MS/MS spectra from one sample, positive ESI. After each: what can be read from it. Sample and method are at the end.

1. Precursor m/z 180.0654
105.033 = 999 C7H5O+; 116.972 = 116; 138.102 = 46; 139.988 = 58
Annotation?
The ion is C9H10NO3+. Likely class: Benzene and substituted derivatives. Eluted at 9.4 min.

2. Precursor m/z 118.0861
55.055 = 61 C4H7+; 56.050 = 121 C3H6N+; 72.081 = 999 C4H10N+; 76.039 = 82 C2H6NO2+; 85.039 = 188; 87.044 = 87 C4H7O2+; 118.086 = 648 C5H12NO2+ precursor
What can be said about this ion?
The ion is C5H12NO2+. Likely class: Carboxylic acids and derivatives. Eluted at 10.7 min.

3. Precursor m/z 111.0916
55.055 = 12 C4H7+; 56.050 = 8 C3H6N+; 69.045 = 11 C3H5N2+; 70.065 = 162 C4H8N+; 83.049 = 13; 83.061 = 18 C4H7N2+; 88.004 = 75; 97.010 = 72; 101.937 = 8; 111.092 = 999 C6H11N2+ precursor
Which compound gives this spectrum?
The ion is C6H11N2+. Eluted at 10.2 min.

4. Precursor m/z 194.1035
54.034 = 59 C3H4N+; 81.045 = 574 C4H5N2+; 94.066 = 65 C6H8N+; 114.066 = 999 C4H8N3O+; 115.122 = 61; 123.066 = 126 C5H7N4+; 152.118 = 82; 153.066 = 121; 166.109 = 548 C7H12N5+; 194.103 = 238 C8H12N5O+ precursor
What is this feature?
The ion is C8H12N5O+. Eluted at 11.2 min.

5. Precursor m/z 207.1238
58.066 = 242 C3H8N+; 83.060 = 180 C4H7N2+; 115.964 = 218; 124.087 = 573 C6H10N3+; 125.071 = 174 C6H9N2O+; 148.087 = 709 C8H10N3+; 149.071 = 419 C8H9N2O+; 164.118 = 179 C9H14N3+; 165.114 = 890 C8H13N4+; 166.097 = 599 C8H12N3O+; 167.080 = 168; 167.093 = 178 C7H11N4O+; 190.096 = 515; 207.124 = 999 C10H15N4O+ precursor
Which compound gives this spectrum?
The ion is C10H15N4O+. Eluted at 11.7 min.

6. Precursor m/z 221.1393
59.061 = 200 C2H7N2+; 80.948 = 370; 105.034 = 332 C7H5O+; 153.980 = 209; 161.108 = 233 C10H13N2+; 162.067 = 142; 162.103 = 823 C9H12N3+; 163.087 = 314 C9H11N2O+; 176.118 = 132 C10H14N3+; 178.134 = 205 C10H16N3+; 179.129 = 229 C9H15N4+; 180.114 = 256 C9H14N3O+; 204.114 = 250 C11H14N3O+; 221.140 = 999 C11H17N4O+ precursor
Annotation?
The ion is C11H17N4O+. This ion alone may not settle the call. Eluted at 11.7 min.

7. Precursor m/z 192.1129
59.061 = 86 C2H7N2+; 109.076 = 122 C6H9N2+; 120.081 = 84 C8H10N+; 146.096 = 584; 148.087 = 105 C8H10N3+; 149.108 = 105 C9H13N2+; 150.102 = 656 C8H12N3+; 151.062 = 85; 151.087 = 217 C8H11N2O+; 151.098 = 92; 151.110 = 91 C8H13N3+•; 151.122 = 100; 175.086 = 277 C10H11N2O+; 192.112 = 999 C10H14N3O+ precursor
Best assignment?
The ion is C10H14N3O+. Eluted at 11.7 min.

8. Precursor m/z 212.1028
83.064 = 18; 107.030 = 19; 127.907 = 18; 164.081 = 35 C8H10N3O+; 166.097 = 22 C8H12N3O+; 194.093 = 195 C9H12N3O2+; 212.103 = 999 C9H14N3O3+ precursor
Which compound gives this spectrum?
Ion C9H14N3O3+, likely [M+H]+ of C9H13N3O3; structure open. Eluted at 10.5 min.

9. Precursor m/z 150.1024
67.029 = 292 C3H3N2+; 86.060 = 70; 91.054 = 166 C7H7+; 95.055 = 33; 107.060 = 42 C6H7N2+; 108.056 = 41 C5H6N3+; 108.068 = 48 C6H8N2+•; 109.076 = 400 C6H9N2+; 110.060 = 37; 110.084 = 76; 122.072 = 32 C6H8N3+; 133.076 = 208 C8H9N2+; 134.071 = 32 C7H8N3+; 150.102 = 999 C8H12N3+ precursor
What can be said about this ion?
The ion is C8H12N3+. Eluted at 10.6 min.

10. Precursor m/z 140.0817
57.045 = 127 C2H5N2+; 58.066 = 160 C3H8N+; 59.061 = 196 C2H7N2+; 95.060 = 456 C5H7N2+; 97.076 = 145 C5H9N2+; 98.071 = 919 C4H8N3+; 99.055 = 277 C4H7N2O+; 99.092 = 316; 116.972 = 641; 121.040 = 204; 121.076 = 190; 122.071 = 531 C6H8N3+; 124.076 = 125; 140.082 = 999 C6H10N3O+ precursor
What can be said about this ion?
The ion is C6H10N3O+. Eluted at 9.5 min.

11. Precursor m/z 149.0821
66.034 = 107 C4H4N+; 67.029 = 999 C3H3N2+; 86.060 = 57; 91.054 = 48; 105.070 = 57; 107.060 = 147 C6H7N2+; 108.068 = 143 C6H8N2+•; 109.076 = 165 C6H9N2+; 110.084 = 56; 133.076 = 47; 149.082 = 124 C7H9N4+ precursor
Annotation?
The ion is C7H9N4+. Eluted at 10.6 min.

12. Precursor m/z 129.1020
56.050 = 453 C3H6N+; 59.061 = 139 C2H7N2+; 70.065 = 580 C4H8N+; 74.097 = 67 C4H12N+; 84.044 = 301 C4H6NO+; 84.081 = 469 C5H10N+; 87.092 = 999 C4H11N2+; 88.076 = 187 C4H10NO+; 111.091 = 112 C6H11N2+; 112.076 = 251 C6H10NO+; 129.102 = 228 C6H13N2O+ precursor
Best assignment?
The ion is C6H13N2O+. Eluted at 10.7 min.

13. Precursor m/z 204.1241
113.964 = 87; 121.076 = 44 C7H9N2+; 122.071 = 338 C6H8N3+; 131.974 = 54; 138.055 = 39; 146.072 = 86 C8H8N3+; 162.102 = 127 C9H12N3+; 162.907 = 133; 163.086 = 51; 163.098 = 214 C8H11N4+; 186.102 = 71; 187.098 = 144 C10H11N4+; 188.082 = 47; 204.125 = 999 C10H14N5+ precursor
Which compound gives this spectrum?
The ion is C10H14N5+. Eluted at 11.8 min.

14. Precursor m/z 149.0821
66.034 = 54 C4H4N+; 67.029 = 999 C3H3N2+; 86.060 = 82; 91.054 = 64; 107.060 = 225 C6H7N2+; 108.068 = 67; 109.076 = 168 C6H9N2+; 110.084 = 141; 126.055 = 60; 131.973 = 42; 133.076 = 77
Which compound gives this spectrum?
The ion is C7H9N4+. Eluted at 11.2 min.
Structure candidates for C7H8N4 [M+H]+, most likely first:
  (2,6-dimethylpyrimidin-4-yl)cyanamide, Cc1cc(NC#N)nc(C)n1: 19%
  (4,6-Dimethylpyrimidin-2-yl)cyanamide, Cc1cc(C)nc(NC#N)n1: 8%
  5,7-dimethyl-[1,2,4]triazolo[1,5-a]pyrimidine, Cc1cc(C)n2ncnc2n1: 7%
  none of these: 66%

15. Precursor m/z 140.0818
58.029 = 78 C2H4NO+; 59.061 = 71 C2H7N2+; 70.065 = 90 C4H8N+; 71.061 = 44 C3H7N2+; 81.045 = 55 C4H5N2+; 95.060 = 332 C5H7N2+; 97.063 = 68; 98.071 = 999 C4H8N3+; 99.055 = 285 C4H7N2O+; 99.092 = 89; 116.972 = 288; 121.040 = 192; 122.071 = 799 C6H8N3+; 140.082 = 961 C6H10N3O+ precursor
Which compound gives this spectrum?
Ion C6H10N3O+, likely [M+H]+ of C6H9N3O; structure open. Likely class: Organonitrogen compounds. Eluted at 10.0 min.

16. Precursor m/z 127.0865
58.066 = 156 C3H8N+; 59.061 = 752 C2H7N2+; 68.050 = 62 C4H6N+; 69.034 = 267 C4H5O+; 82.065 = 64 C5H8N+; 84.044 = 39 C4H6NO+; 84.081 = 191 C5H10N+; 85.040 = 123 C3H5N2O+; 85.076 = 731 C4H9N2+; 86.060 = 139 C4H8NO+; 108.044 = 149; 109.076 = 51 C6H9N2+; 110.060 = 43 C6H8NO+; 127.087 = 999 C6H11N2O+ precursor
Which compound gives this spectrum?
The ion is C6H11N2O+. Eluted at 9.7 min.

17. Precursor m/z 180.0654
56.965 = 220; 97.991 = 71; 105.033 = 999 C7H5O+; 111.968 = 158; 113.964 = 65; 116.002 = 73; 116.972 = 155; 116.997 = 58; 129.979 = 89; 135.008 = 96; 139.988 = 54
What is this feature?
The ion is C9H10NO3+. Likely class: Benzene and substituted derivatives. Eluted at 12.0 min.

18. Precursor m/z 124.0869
54.034 = 59 C3H4N+; 56.050 = 18 C3H6N+; 68.050 = 17 C4H6N+; 81.045 = 314 C4H5N2+; 82.053 = 89; 83.060 = 146 C4H7N2+; 95.060 = 13 C5H7N2+; 107.060 = 15 C6H7N2+; 124.087 = 999 C6H10N3+ precursor
Identity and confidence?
The ion is C6H10N3+. Eluted at 11.2 min.

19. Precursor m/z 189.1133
107.060 = 47 C6H7N2+; 108.056 = 33 C5H6N3+; 119.957 = 29; 120.965 = 57; 121.973 = 119; 123.964 = 27; 147.092 = 51 C9H11N2+; 148.087 = 198 C8H10N3+; 162.090 = 26 C8H10N4+•; 172.087 = 251 C10H10N3+; 189.114 = 999 C10H13N4+ precursor
What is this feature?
The ion is C10H13N4+. Eluted at 9.5 min.

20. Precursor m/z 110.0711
68.050 = 9 C4H6N+; 69.045 = 77 C3H5N2+; 70.029 = 5; 70.065 = 27 C4H8N+; 83.060 = 20 C4H7N2+; 87.004 = 36; 93.045 = 36 C5H5N2+; 110.071 = 999 C5H8N3+ precursor
Identity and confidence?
The ion is C5H8N3+. Eluted at 11.8 min.

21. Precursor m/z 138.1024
56.050 = 37 C3H6N+; 57.045 = 15 C2H5N2+; 80.050 = 18 C5H6N+; 95.060 = 18 C5H7N2+; 96.056 = 26 C4H6N3+; 96.081 = 22 C6H10N+; 97.076 = 95 C5H9N2+; 98.060 = 16; 98.097 = 9 C6H12N+; 110.071 = 29 C5H8N3+; 111.091 = 9 C6H11N2+; 121.039 = 14; 121.076 = 37 C7H9N2+; 138.102 = 999 C7H12N3+ precursor
What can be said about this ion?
The ion is C7H12N3+. Eluted at 11.7 min.

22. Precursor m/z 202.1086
79.029 = 44 C4H3N2+; 93.045 = 40 C5H5N2+; 120.056 = 198 C6H6N3+; 161.082 = 999 C8H9N4+; 179.092 = 172; 202.108 = 106 C10H12N5+ precursor
Annotation?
The ion is C10H12N5+. Eluted at 11.3 min.

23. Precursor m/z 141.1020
58.066 = 211 C3H8N+; 59.061 = 658 C2H7N2+; 70.065 = 173 C4H8N+; 82.065 = 218 C5H8N+; 83.049 = 223 C5H7O+; 95.060 = 210 C5H7N2+; 96.081 = 128 C6H10N+; 98.071 = 197; 99.055 = 170 C4H7N2O+; 99.092 = 999 C5H11N2+; 100.076 = 160 C5H10NO+; 101.071 = 124 C4H9N2O+; 122.071 = 128; 141.102 = 987 C7H13N2O+ precursor
What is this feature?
The ion is C7H13N2O+. Eluted at 11.7 min.

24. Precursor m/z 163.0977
54.034 = 476 C3H4N+; 80.037 = 112 C4H4N2+•; 81.045 = 323 C4H5N2+; 82.053 = 236; 91.054 = 62; 95.060 = 77 C5H7N2+; 105.033 = 146; 121.064 = 100 C6H7N3+•; 122.071 = 999 C6H8N3+; 123.079 = 85; 125.015 = 63; 136.087 = 306 C7H10N3+; 140.081 = 305; 163.097 = 736 C8H11N4+ precursor
What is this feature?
The ion is C8H11N4+. Eluted at 10.7 min.

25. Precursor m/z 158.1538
56.050 = 205 C3H6N+; 70.066 = 167 C4H8N+; 72.081 = 142 C4H10N+; 83.049 = 354 C5H7O+; 86.096 = 292 C5H12N+; 90.976 = 212; 98.060 = 215; 102.091 = 405 C5H12NO+; 112.076 = 160; 112.112 = 776 C7H14N+; 114.066 = 136; 116.070 = 155; 135.982 = 144; 158.154 = 999 C9H20NO+ precursor
Which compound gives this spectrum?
Ion C9H20NO+, likely [M+H]+ of C9H19NO; structure open. Eluted at 9.2 min.

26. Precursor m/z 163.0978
54.034 = 511 C3H4N+; 80.037 = 153 C4H4N2+•; 81.045 = 240 C4H5N2+; 82.053 = 207; 95.060 = 59 C5H7N2+; 97.076 = 52 C5H9N2+; 105.033 = 175; 121.064 = 128 C6H7N3+•; 122.071 = 999 C6H8N3+; 123.079 = 167 C6H9N3+•; 136.087 = 336 C7H10N3+; 140.082 = 164; 163.098 = 629 C8H11N4+ precursor
Identity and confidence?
The ion is C8H11N4+. Eluted at 11.2 min.

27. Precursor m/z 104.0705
55.018 = 51 C3H3O+; 58.066 = 999 C3H8N+; 61.040 = 229; 62.043 = 95; 62.929 = 46; 64.019 = 153; 95.049 = 289; 104.071 = 270 C4H10NO2+ precursor
Identity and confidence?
Ion C4H10NO2+, likely [M+H]+ of C4H9NO2; structure open. Likely class: Carboxylic acids and derivatives. Eluted at 10.3 min.
Structure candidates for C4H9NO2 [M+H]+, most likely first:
  2-aminobutyric acid, CCC(N)C(=O)O: 43%
  Dimethylglycine, CN(C)CC(=O)O: 8%
  none of these: 49%

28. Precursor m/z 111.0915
55.055 = 15 C4H7+; 65.987 = 8; 68.050 = 10 C4H6N+; 69.045 = 18 C3H5N2+; 70.065 = 181 C4H8N+; 83.049 = 18; 83.061 = 13 C4H7N2+; 88.004 = 42; 97.010 = 39; 111.092 = 999 C6H11N2+ precursor
What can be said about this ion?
The ion is C6H11N2+. Eluted at 10.7 min.

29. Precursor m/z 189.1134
67.029 = 76 C3H3N2+; 76.051 = 72; 107.060 = 999 C6H7N2+; 124.166 = 60; 148.087 = 816 C8H10N3+; 189.114 = 473 C10H13N4+ precursor
Which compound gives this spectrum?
The ion is C10H13N4+. Eluted at 10.5 min.

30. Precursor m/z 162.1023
51.958 = 18; 91.054 = 101 C7H7+; 105.034 = 22; 122.071 = 43 C6H8N3+; 123.979 = 18; 162.102 = 999 C9H12N3+ precursor
What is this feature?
The ion is C9H12N3+. Eluted at 9.6 min.

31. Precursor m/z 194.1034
53.049 = 46; 81.045 = 536 C4H5N2+; 114.066 = 999 C4H8N3O+; 123.066 = 145 C5H7N4+; 153.066 = 94; 158.846 = 62; 166.109 = 908 C7H12N5+; 194.104 = 229 C8H12N5O+ precursor
Best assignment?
The ion is C8H12N5O+. Eluted at 11.7 min.

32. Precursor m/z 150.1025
65.013 = 31 C3HN2+; 67.029 = 388 C3H3N2+; 68.050 = 48 C4H6N+; 86.055 = 33; 86.060 = 185; 91.054 = 255 C7H7+; 103.089 = 32; 107.061 = 38 C6H7N2+; 109.076 = 276 C6H9N2+; 110.060 = 39; 110.084 = 204; 133.076 = 204 C8H9N2+; 150.102 = 999 C8H12N3+ precursor
Best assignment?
The ion is C8H12N3+. Eluted at 10.1 min.

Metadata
Species: Homo sapiens
MS platform: Q Exactive
Sample: clinical group: no diabetes, overweight; method: C18 RP-UHPLC, positive mode, Q Exactive; material: urine
Dataset: IIN - Seed Urine Data
Accession: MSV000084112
